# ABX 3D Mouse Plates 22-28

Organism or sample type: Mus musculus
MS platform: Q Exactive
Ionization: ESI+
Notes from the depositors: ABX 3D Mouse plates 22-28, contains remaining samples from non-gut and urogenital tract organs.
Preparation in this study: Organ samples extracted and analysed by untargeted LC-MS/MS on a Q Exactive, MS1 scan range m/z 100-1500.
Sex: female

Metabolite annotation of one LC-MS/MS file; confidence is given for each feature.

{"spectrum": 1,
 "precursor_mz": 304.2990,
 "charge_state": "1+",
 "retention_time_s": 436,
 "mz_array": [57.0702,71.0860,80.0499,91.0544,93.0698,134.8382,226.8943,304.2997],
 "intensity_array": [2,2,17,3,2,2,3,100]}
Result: Cetylpyridinium, CCCCCCCCCCCCCCCC[n+]1ccccc1 or a close isomer (C21H38N, [M]+). Likely class: Pyridines and derivatives. Estimated probability 0.94.
Peak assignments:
57.0702: C4H9+
71.0860: C5H11+
80.0499: C5H6N+
91.0544: C7H7+
93.0698: C7H9+
304.2997: precursor
Candidates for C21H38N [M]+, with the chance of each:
Cetylpyridinium, CCCCCCCCCCCCCCCC[n+]1ccccc1 0.94
not listed 0.06

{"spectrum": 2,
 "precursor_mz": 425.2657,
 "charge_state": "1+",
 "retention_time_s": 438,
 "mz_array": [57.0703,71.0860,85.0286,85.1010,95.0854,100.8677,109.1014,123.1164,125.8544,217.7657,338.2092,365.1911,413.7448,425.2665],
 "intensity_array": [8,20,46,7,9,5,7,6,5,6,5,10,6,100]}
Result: Ion formula C25H38NaO4+; adduct and structure open. Another ion of the same compound would help confirm this. Estimated probability 0.95.
Peak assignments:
57.0703: C4H9+
71.0860: C5H11+
85.0286: C4H5O2+
85.1010: C6H13+
95.0854: C7H11+
109.1014: C8H13+
123.1164: C9H15+
425.2665: precursor

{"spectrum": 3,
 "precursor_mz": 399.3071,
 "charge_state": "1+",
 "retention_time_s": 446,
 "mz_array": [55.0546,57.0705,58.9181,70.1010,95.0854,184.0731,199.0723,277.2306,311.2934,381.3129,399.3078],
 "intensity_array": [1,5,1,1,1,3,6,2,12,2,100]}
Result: C21H44NaO5+; most likely C21H44O5 as [M+Na]+. No structure assigned. Another ion of the same compound would help confirm this. Estimated probability 0.90.
Peak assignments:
55.0546: C4H7+
57.0705: C4H9+
95.0854: C7H11+
311.2934: C20H39O2+ loss of CH5NaO3
399.3078: precursor

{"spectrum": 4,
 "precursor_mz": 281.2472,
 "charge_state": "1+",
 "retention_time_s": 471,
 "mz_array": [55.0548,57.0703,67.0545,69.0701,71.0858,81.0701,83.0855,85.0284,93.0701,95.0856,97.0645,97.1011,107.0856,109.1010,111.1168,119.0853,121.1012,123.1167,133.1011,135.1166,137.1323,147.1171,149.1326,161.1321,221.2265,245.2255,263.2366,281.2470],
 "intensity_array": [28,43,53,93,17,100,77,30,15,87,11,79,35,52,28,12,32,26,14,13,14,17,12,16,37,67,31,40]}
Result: Ion formula C18H33O2+; adduct and structure open. Estimated probability 1.00.
Peak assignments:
55.0548: C4H7+
57.0703: C4H9+
67.0545: C5H7+
69.0701: C5H9+
71.0858: C5H11+
81.0701: C6H9+
83.0855: C6H11+ loss of C12H22O2
85.0284: C4H5O2+ loss of C14H28
93.0701: C7H9+ loss of C11H24O2
95.0856: C7H11+ loss of C11H22O2
97.0645: C6H9O+ loss of C12H24O
97.1011: C7H13+ loss of C11H20O2
107.0856: C8H11+ loss of C10H22O2
109.1010: C8H13+ loss of C10H20O2
111.1168: C8H15+ loss of C10H18O2
119.0853: C9H11+ loss of C9H22O2
121.1012: C9H13+ loss of C9H20O2
123.1167: C9H15+ loss of C9H18O2
133.1011: C10H13+ loss of C8H20O2
135.1166: C10H15+ loss of C8H18O2
137.1323: C10H17+ loss of C8H16O2
147.1171: C11H15+ loss of C7H18O2
149.1326: C11H17+ loss of C7H16O2
221.2265: C16H29+ loss of C2H4O2
245.2255: C18H29+ loss of 2 H2O
263.2366: C18H31O+ loss of H2O
281.2470: precursor

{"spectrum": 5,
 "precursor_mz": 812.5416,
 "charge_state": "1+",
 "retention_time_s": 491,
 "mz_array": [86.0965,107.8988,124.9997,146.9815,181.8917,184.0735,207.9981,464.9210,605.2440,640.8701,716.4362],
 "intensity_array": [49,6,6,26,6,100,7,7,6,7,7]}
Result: Ion formula C44H79NO10P+; adduct and structure open. Likely class: Glycerophospholipids. Estimated probability 0.97.
Peak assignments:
86.0965: C5H12N+
124.9997: C2H6O4P+
184.0735: C5H15NO4P+

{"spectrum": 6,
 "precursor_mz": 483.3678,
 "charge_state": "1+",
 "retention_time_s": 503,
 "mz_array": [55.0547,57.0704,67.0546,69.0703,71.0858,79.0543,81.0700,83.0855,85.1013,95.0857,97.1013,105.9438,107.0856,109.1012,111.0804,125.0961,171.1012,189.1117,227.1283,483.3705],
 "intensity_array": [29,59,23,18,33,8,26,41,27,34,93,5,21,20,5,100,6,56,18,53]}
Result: Best ion formula, uncertain: C28H51O6+. Another ion of the same compound would help confirm this. Estimated probability 0.78.
Peak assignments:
55.0547: C4H7+
57.0704: C4H9+
67.0546: C5H7+
69.0703: C5H9+
71.0858: C5H11+
79.0543: C6H7+
81.0700: C6H9+
83.0855: C6H11+
85.1013: C6H13+
95.0857: C7H11+
97.1013: C7H13+
107.0856: C8H11+
109.1012: C8H13+
111.0804: C7H11O+
125.0961: C8H13O+
171.1012: C9H15O3+
189.1117: C9H17O4+
227.1283: C12H19O4+
483.3705: precursor

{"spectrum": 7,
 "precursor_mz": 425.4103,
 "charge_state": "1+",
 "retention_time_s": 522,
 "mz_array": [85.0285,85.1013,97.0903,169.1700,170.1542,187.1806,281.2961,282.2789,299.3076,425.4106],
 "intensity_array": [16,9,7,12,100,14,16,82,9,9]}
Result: C26H53N2O2+; most likely C26H52N2O2 as [M+H]+. No structure assigned. Estimated probability 0.98.
Peak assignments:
85.0285: C4H5O2+
85.1013: C6H13+
169.1700: C10H21N2+
170.1542: C10H20NO+
187.1806: C10H23N2O+
281.2961: C18H37N2+ loss of C8H16O2
282.2789: C18H36NO+ loss of C8H17NO
425.4106: precursor
Candidates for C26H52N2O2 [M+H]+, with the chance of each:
CCCCCCCCCCCCCCCC(=O)NCCNC(=O)CCCCCCC (in silico) 0.20
not listed 0.80

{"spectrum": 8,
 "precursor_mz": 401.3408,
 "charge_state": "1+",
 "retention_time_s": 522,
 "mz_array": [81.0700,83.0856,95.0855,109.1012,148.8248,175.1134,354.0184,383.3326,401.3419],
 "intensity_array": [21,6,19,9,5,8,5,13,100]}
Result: Ion formula C27H45O2+; adduct and structure open. Likely class: Steroids and steroid derivatives. Estimated probability 1.00.
Peak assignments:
81.0700: C6H9+
83.0856: C6H11+
95.0855: C7H11+
109.1012: C8H13+
383.3326: C27H43O+ loss of H2O
401.3419: precursor

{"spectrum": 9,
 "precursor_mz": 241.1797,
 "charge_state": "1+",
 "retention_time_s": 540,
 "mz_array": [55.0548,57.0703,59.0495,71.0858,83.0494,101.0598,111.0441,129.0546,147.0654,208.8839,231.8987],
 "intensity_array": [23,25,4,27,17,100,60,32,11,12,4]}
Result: Ion formula C14H25O3+; adduct and structure open. Estimated probability 0.99.
Peak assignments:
55.0548: C4H7+ loss of C10H18O3
57.0703: C4H9+ loss of C10H16O3
59.0495: C3H7O+ loss of C11H18O2
71.0858: C5H11+ loss of C9H14O3
83.0494: C5H7O+ loss of C9H18O2
101.0598: C5H9O2+ loss of C9H16O
111.0441: C6H7O2+ loss of C8H18O
129.0546: C6H9O3+ loss of C8H16

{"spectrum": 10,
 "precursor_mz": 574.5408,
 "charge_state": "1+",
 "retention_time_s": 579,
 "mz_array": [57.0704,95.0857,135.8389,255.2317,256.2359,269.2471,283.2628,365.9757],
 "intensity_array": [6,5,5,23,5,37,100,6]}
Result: C34H72NO5+; most likely C34H68O5 as [M+NH4]+. No structure assigned. Estimated probability 0.74.
Peak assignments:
57.0704: C4H9+
95.0857: C7H11+
255.2317: C16H31O2+
269.2471: C17H33O2+
283.2628: C18H35O2+
Candidates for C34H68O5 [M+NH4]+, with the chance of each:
2-[2-(2-tetradecoxyethoxy)ethoxy]ethyl tetradecanoate, CCCCCCCCCCCCCCOCCOCCOCCOC(=O)CCCCCCCCCCCCC 0.22
2-[2-(2-dodecoxyethoxy)ethoxy]ethyl hexadecanoate, CCCCCCCCCCCCCCCC(=O)OCCOCCOCCOCCCCCCCCCCCC 0.13
CCCCCCCCCCCCCCCCCCCCCCCCCCCC(=O)OCCOCCOCCO (in silico) 0.09
not listed 0.56

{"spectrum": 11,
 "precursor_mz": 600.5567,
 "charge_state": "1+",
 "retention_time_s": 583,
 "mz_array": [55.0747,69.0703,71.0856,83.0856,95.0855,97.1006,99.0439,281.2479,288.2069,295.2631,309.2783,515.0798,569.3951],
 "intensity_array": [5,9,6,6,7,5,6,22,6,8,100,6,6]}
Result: Formula only (level 4): C36H70O5, [M+NH4]+.
Peak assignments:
69.0703: C5H9+
71.0856: C5H11+
83.0856: C6H11+
95.0855: C7H11+
97.1006: C7H13+
99.0439: C5H7O2+
281.2479: C18H33O2+
295.2631: C19H35O2+
309.2783: C20H37O2+

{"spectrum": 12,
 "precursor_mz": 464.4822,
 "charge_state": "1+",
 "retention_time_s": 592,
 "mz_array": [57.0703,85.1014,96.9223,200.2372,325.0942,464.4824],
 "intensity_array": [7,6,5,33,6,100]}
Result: Ion formula C31H62NO+; adduct and structure open. Estimated probability 0.94.
Peak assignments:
57.0703: C4H9+
85.1014: C6H13+
200.2372: C13H30N+
464.4824: precursor
Candidates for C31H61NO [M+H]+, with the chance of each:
N-tridecyloctadec-9-enamide, CCCCCCCCC=CCCCCCCCC(=O)NCCCCCCCCCCCCC 0.40
N-dodecyl-N-methyloctadec-9-enamide, CCCCCCCCC=CCCCCCCCC(=O)N(C)CCCCCCCCCCCC 0.04
not listed 0.56

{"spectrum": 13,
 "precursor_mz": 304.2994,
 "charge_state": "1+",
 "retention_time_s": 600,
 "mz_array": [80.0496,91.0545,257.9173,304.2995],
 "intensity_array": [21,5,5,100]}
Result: Ion formula C21H38N+; adduct and structure open. Likely class: Pyridines and derivatives. Estimated probability 1.00.
Peak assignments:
80.0496: C5H6N+
91.0545: C7H7+
304.2995: precursor

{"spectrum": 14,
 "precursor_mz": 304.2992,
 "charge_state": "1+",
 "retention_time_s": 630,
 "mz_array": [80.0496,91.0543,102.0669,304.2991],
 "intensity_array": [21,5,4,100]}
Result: Ion formula C21H38N+; adduct and structure open. Likely class: Pyridines and derivatives. Estimated probability 1.00.
Peak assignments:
80.0496: C5H6N+
91.0543: C7H7+
304.2991: precursor

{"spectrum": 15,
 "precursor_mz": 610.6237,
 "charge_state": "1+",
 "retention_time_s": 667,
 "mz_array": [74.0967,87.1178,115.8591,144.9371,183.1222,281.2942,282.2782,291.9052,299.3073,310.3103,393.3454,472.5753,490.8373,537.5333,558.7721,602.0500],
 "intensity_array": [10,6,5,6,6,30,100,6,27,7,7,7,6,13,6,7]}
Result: Ion formula C38H80N3O2+; adduct and structure open. Another ion of the same compound would help confirm this. Estimated probability 0.94.
Peak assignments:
74.0967: C4H12N+
87.1178: C6H15+
281.2942: C18H37N2+
282.2782: C18H36NO+
310.3103: C20H40NO+
537.5333: C34H69N2O2+ loss of C4H11N

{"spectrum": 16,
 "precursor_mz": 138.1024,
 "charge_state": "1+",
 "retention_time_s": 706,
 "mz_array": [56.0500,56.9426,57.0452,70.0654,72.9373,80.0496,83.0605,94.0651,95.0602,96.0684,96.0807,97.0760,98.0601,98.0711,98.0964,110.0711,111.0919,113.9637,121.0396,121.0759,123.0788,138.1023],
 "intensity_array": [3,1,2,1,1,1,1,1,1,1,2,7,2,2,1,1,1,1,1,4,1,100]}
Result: Ion formula C7H12N3+; adduct and structure open. Estimated probability 1.00.
Peak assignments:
56.0500: C3H6N+ loss of C4H6N2
57.0452: C2H5N2+ loss of C5H7N
70.0654: C4H8N+ loss of C3H4N2
80.0496: C5H6N+ loss of C2H6N2
83.0605: C4H7N2+ loss of C3H5N
94.0651: C6H8N+ loss of CH4N2
95.0602: C5H7N2+ loss of C2H5N
96.0807: C6H10N+ loss of CH2N2
97.0760: C5H9N2+ loss of C2H3N
98.0711: C4H8N3+ loss of C3H4
98.0964: C6H12N+ loss of CN2
110.0711: C5H8N3+ loss of C2H4
111.0919: C6H11N2+ loss of HCN
121.0759: C7H9N2+ loss of NH3
138.1023: precursor
